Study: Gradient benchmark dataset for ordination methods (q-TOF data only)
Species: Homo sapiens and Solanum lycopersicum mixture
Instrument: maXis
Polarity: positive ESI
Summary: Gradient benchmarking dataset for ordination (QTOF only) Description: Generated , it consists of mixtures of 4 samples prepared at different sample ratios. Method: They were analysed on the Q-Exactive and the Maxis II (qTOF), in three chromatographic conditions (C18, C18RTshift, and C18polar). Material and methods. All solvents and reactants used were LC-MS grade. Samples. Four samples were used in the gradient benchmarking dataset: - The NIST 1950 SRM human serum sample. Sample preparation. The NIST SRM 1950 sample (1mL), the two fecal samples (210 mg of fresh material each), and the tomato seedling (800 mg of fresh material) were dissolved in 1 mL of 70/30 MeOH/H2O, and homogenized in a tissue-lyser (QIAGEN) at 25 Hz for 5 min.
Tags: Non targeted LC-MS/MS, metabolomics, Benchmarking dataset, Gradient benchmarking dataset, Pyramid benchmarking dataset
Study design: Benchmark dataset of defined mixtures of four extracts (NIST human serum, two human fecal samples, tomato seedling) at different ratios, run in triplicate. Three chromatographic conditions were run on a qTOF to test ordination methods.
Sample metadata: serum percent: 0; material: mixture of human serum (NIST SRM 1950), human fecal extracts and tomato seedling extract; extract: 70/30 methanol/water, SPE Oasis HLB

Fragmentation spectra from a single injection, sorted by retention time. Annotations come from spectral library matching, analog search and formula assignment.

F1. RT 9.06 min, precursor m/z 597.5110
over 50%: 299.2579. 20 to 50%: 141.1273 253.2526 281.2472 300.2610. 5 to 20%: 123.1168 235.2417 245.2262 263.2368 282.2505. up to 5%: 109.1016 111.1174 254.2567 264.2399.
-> Ion formula C36H69O6+; adduct and structure open. Class: Fatty Acyls.
Peak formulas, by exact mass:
  299.2579 C18H35O3+
  281.2472 C18H33O2+
  263.2368 C18H31O+
  253.2526 C17H33O+
  245.2262 C18H29+
  235.2417 C17H31+
  141.1273 C9H17O+
  123.1168 C9H15+
  111.1174 C8H15+
  109.1016 C8H13+

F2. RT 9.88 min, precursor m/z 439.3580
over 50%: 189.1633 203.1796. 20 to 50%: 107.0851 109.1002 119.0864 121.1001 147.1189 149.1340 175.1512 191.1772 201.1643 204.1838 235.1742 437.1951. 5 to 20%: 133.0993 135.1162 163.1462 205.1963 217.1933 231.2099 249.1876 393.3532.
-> Ion formula C30H47O2+; adduct and structure open.
Peak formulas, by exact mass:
  393.3532 C29H45+ (CH2O2 lost)
  231.2099 C17H27+
  205.1963 C15H25+
  203.1796 C15H23+
  201.1643 C15H21+
  189.1633 C14H21+
  135.1162 C10H15+
  119.0864 C9H11+
  109.1002 C8H13+
  107.0851 C8H11+
Ranked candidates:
  CC(C)C1=C2CCC3(C)C(CC=C4C5CC(C)(C)CCC5(C(=O)O)CCC43C)C2(C)CC1 as [M+H]+ 0.06
  Pyrocincholic acid methyl ester, COC(=O)C12CCC3=C(CCC4C3(C)CCC3C(C)(C)C(O)CCC43C)C1CC(C)(C)CC2 as [M+H-H2O]+ 0.04
  something else 0.90

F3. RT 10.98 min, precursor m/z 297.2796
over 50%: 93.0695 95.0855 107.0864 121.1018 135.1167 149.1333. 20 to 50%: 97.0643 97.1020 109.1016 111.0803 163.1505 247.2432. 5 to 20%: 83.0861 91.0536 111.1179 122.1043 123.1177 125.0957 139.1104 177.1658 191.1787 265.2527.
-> Ion formula C19H37O2+; adduct and structure open. Class: Fatty Acyls.
Peak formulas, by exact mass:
  265.2527 C18H33O+ (CH4O lost)
  247.2432 C18H31+ (CH6O2 lost)
  149.1333 C11H17+
  135.1167 C10H15+
  125.0957 C8H13O+
  123.1177 C9H15+
  121.1018 C9H13+
  111.0803 C7H11O+
  109.1016 C8H13+
  107.0864 C8H11+
  97.1020 C7H13+
  97.0643 C6H9O+
  95.0855 C7H11+
  93.0695 C7H9+
  91.0536 C7H7+
  83.0861 C6H11+

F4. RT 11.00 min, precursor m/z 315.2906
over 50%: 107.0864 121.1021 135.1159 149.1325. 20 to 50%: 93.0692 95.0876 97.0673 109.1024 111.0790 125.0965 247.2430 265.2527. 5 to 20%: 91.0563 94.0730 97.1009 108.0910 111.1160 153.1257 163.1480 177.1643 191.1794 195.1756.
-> Likely formula C19H38O3 ([M+H]+, ion C19H39O3+). Class: Fatty Acyls.
Peak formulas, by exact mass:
  265.2527 C18H33O+ (CH6O2 lost)
  247.2430 C18H31+ (CH8O3 lost)
  163.1480 C12H19+
  149.1325 C11H17+
  135.1159 C10H15+
  125.0965 C8H13O+
  121.1021 C9H13+
  111.1160 C8H15+
  107.0864 C8H11+
  97.1009 C7H13+
  93.0692 C7H9+

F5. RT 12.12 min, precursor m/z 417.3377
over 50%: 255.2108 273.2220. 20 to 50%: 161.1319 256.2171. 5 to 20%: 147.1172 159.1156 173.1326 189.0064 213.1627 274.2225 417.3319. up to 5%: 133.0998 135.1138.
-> Level 3: C27H44O3 | [M+H]+ | Tigogenin or isomer | CC1CCC2(OC1)OC1CC3C4CCC5CC(O)CCC5(C)C4CCC3(C)C1C2C.
Peak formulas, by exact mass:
  417.3319 precursor
  273.2220 C19H29O+
  255.2108 C19H27+
  173.1326 C13H17+
  161.1319 C12H17+
  147.1172 C11H15+

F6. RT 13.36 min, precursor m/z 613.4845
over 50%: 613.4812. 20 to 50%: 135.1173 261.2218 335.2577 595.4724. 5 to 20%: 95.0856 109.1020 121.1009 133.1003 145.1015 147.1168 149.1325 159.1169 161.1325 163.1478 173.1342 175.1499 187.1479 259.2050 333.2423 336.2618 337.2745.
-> Ion formula C39H65O5+; adduct and structure open. Class: Glycerolipids.
Peak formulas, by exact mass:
  613.4812 precursor
  595.4724 C39H63O4+ (H2O lost)
  337.2745 C21H37O3+
  335.2577 C21H35O3+
  333.2423 C21H33O3+
  261.2218 C18H29O+
  259.2050 C18H27O+
  187.1479 C14H19+
  163.1478 C12H19+
  161.1325 C12H17+
  159.1169 C12H15+
  149.1325 C11H17+
  147.1168 C11H15+
  145.1015 C11H13+
  135.1173 C10H15+
  133.1003 C10H13+
  121.1009 C9H13+
  109.1020 C8H13+
  95.0856 C7H11+

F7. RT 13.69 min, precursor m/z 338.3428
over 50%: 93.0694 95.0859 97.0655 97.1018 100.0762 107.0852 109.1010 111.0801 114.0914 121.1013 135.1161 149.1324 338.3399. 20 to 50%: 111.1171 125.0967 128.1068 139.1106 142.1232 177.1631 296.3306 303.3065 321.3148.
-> Level 3: C22H43NO | [M+H]+ | FA 22:1 amide or isomer. Belongs to fatty acid amide.
Peak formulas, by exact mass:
  338.3399 precursor
  321.3148 C22H41O+ (NH3 lost)
  296.3306 C20H42N+ (C2H2O lost)
  177.1631 C13H21+
  149.1324 C11H17+
  142.1232 C8H16NO+
  135.1161 C10H15+
  128.1068 C7H14NO+
  125.0967 C8H13O+
  121.1013 C9H13+
  114.0914 C6H12NO+
  111.1171 C8H15+
  109.1010 C8H13+
  107.0852 C8H11+
  100.0762 C5H10NO+
  97.1018 C7H13+
  95.0859 C7H11+

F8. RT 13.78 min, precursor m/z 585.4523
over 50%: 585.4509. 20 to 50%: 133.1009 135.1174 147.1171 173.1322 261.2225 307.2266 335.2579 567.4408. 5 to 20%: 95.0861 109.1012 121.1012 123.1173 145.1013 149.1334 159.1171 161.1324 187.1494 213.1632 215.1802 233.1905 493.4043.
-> Ion formula C37H61O5+; adduct and structure open. Class: Glycerolipids.
Peak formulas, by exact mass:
  585.4509 precursor
  567.4408 C37H59O4+ (H2O lost)
  493.4043 C34H53O2+ (C3H8O3 lost)
  335.2579 C21H35O3+
  307.2266 C19H31O3+
  261.2225 C18H29O+
  233.1905 C16H25O+
  215.1802 C16H23+
  213.1632 C16H21+
  173.1322 C13H17+
  161.1324 C12H17+
  159.1171 C12H15+
  149.1334 C11H17+
  147.1171 C11H15+
  145.1013 C11H13+
  135.1174 C10H15+
  133.1009 C10H13+
  123.1173 C9H15+
  121.1012 C9H13+
  109.1012 C8H13+
  95.0861 C7H11+

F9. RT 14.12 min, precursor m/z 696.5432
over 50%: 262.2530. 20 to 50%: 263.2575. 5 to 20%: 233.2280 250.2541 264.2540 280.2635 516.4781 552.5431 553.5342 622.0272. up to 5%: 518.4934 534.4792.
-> Ion formula C40H74NO8+; adduct and structure open. Class: Sphingolipids.
Peak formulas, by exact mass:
  553.5342 C39H69O+
  518.4934 C34H64NO2+
  516.4781 C34H62NO2+
  280.2635 C18H34NO+
  262.2530 C18H32N+
  250.2541 C17H32N+

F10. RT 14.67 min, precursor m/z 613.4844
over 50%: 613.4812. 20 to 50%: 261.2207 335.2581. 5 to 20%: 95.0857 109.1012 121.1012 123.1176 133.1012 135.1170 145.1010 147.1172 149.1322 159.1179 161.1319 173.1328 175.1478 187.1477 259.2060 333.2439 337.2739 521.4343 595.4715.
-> Ion formula C39H65O5+; adduct and structure open. Class: Glycerolipids.
Peak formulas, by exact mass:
  613.4812 precursor
  595.4715 C39H63O4+ (H2O lost)
  521.4343 C36H57O2+ (C3H8O3 lost)
  337.2739 C21H37O3+
  335.2581 C21H35O3+
  333.2439 C21H33O3+
  261.2207 C18H29O+
  259.2060 C18H27O+
  187.1477 C14H19+
  175.1478 C13H19+
  173.1328 C13H17+
  161.1319 C12H17+
  149.1322 C11H17+
  147.1172 C11H15+
  145.1010 C11H13+
  135.1170 C10H15+
  133.1012 C10H13+
  123.1176 C9H15+
  121.1012 C9H13+
  109.1012 C8H13+
  95.0857 C7H11+

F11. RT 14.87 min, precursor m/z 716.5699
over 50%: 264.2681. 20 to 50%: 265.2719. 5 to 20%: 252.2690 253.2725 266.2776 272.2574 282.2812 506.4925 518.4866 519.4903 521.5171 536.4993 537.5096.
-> [M+H]+ of HexCer 34:1;O3, C40H77NO9.
Peak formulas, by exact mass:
  518.4866 C38H62+•
  506.4925 C33H64NO2+
  272.2574 C16H34NO2+
  264.2681 C18H34N+
  252.2690 C17H34N+

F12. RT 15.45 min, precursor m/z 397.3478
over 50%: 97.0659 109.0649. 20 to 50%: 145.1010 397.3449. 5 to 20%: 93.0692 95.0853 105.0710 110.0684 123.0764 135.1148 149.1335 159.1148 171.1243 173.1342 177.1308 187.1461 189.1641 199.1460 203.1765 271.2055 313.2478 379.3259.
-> Ion formula C28H45O+; adduct and structure open. Class: Steroids and steroid derivatives.
Peak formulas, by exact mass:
  397.3449 precursor
  271.2055 C19H27O+
  189.1641 C14H21+
  145.1010 C11H13+
  109.0649 C7H9O+
  95.0853 C7H11+
  93.0692 C7H9+
Ranked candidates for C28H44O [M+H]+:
  C=CC(C)CCCC(C)C1CCC2C3CCC4=CC(=O)CCC4(C)C3CCC12C 0.09
  CC(C)C(C)C=CC(C)C1CCC2C3CCC4=CC(=O)CCC4(C)C3CCC12C 0.08
  CC(C)=C(C)CCC(C)C1CCC2C3CCC4=CC(=O)CCC4(C)C3CCC12C 0.06
  C=C(C)C(C)CCC(C)C1CCC2C3CCC4=CC(=O)CCC4(C)C3CCC12C 0.05
  Ergosta-4,24(28)-dien-3-one, C=C(CCC(C)C1CCC2C3CCC4=CC(=O)CCC4(C)C3CCC12C)C(C)C 0.05
  something else 0.67

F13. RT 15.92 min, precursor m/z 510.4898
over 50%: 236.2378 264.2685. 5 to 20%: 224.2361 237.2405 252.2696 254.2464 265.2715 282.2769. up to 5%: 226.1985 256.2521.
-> [M+H]+ of Cer 32:1;O2, C32H63NO3 (rule-based lipid annotation). Sum composition; the individual chains are not resolved.
Peak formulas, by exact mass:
  264.2685 C18H34N+
  254.2464 C16H32NO+
  252.2696 C17H34N+
  236.2378 C16H30N+
  224.2361 C15H30N+

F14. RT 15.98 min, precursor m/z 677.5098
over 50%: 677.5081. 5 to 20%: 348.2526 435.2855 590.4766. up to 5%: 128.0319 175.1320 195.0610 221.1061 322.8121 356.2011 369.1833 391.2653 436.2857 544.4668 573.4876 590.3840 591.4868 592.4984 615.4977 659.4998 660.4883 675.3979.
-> Likely formula C37H70N2O7 ([M+Na]+, ion C37H70N2NaO7+). Class: Carboxylic acids and derivatives.
Peak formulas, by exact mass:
  677.5081 precursor
  659.4998 C37H68N2NaO6+ (H2O lost)
  573.4876 C35H66NaO4+
  435.2855 C22H40N2NaO5+
  195.0610 C5H11N2O6+
  175.1320 C9H19O3+
  128.0319 C3H7NNaO3+
Ranked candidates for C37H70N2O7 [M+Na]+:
  CC(C)CCCCCCCCCCCC(=O)OC(CCCCCCCCCCCC(C)C)CC(=O)NCC(=O)NC(CO)C(=O)O 0.48
  NAGlySer 15:0/17:0, CCCCCCCCCCCCCCC(=O)OC(CCCCCCCC)CCCCCCCC(=O)NCC(=O)NC(CO)C(=O)O 0.07
  CCCC(C)CCCCCCCCCC(CC(=O)NCC(=O)NC(CO)C(=O)O)OC(=O)CCCCCCCCCCCC(C)C 0.05
  something else 0.40

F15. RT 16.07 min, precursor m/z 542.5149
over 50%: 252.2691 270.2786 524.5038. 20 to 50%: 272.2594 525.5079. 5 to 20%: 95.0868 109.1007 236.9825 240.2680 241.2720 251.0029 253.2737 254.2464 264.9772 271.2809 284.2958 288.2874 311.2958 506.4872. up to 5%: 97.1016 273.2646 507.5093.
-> Likely formula C33H67NO4 ([M+H]+, ion C33H68NO4+). Class: Sphingolipids.
Peak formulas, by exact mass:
  524.5038 C33H66NO3+ (H2O lost)
  311.2958 C20H39O2+
  284.2958 C18H38NO+
  272.2594 C16H34NO2+
  270.2786 C17H36NO+
  252.2691 C17H34N+
  240.2680 C16H34N+
  109.1007 C8H13+
  97.1016 C7H13+

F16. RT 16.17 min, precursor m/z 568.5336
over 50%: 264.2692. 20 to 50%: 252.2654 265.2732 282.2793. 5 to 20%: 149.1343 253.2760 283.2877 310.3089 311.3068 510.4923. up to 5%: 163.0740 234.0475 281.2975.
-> Likely formula C35H69NO4 ([M+H]+, ion C35H70NO4+). Class: Sphingolipids.
Peak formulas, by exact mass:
  310.3089 C20H40NO+
  282.2793 C18H36NO+
  264.2692 C18H34N+
Ranked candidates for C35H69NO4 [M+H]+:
  CCCCCCCCCCCCCC=CC(O)C(CO)NC(=O)CCCCCCCCCCCCCCCOC 0.18
  something else 0.82

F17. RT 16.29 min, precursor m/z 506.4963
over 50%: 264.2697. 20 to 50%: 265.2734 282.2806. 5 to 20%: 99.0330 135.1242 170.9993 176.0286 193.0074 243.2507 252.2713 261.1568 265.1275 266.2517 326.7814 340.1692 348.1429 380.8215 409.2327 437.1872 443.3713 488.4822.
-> Fragments are those of a ceramide. Mass fits Cer 18:1;O2/15:0, C33H65NO3, as [M+H-H2O]+. Double-bond positions are not determined.
Peak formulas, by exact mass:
  488.4822 C33H62NO+ (H2O lost)
  282.2806 C18H36NO+
  264.2697 C18H34N+

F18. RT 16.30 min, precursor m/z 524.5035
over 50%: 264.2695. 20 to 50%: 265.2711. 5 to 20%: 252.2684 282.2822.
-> Likely formula C33H65NO3 ([M+H]+, ion C33H66NO3+). Class: Sphingolipids.
Peak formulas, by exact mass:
  264.2695 C18H34N+
  252.2684 C17H34N+
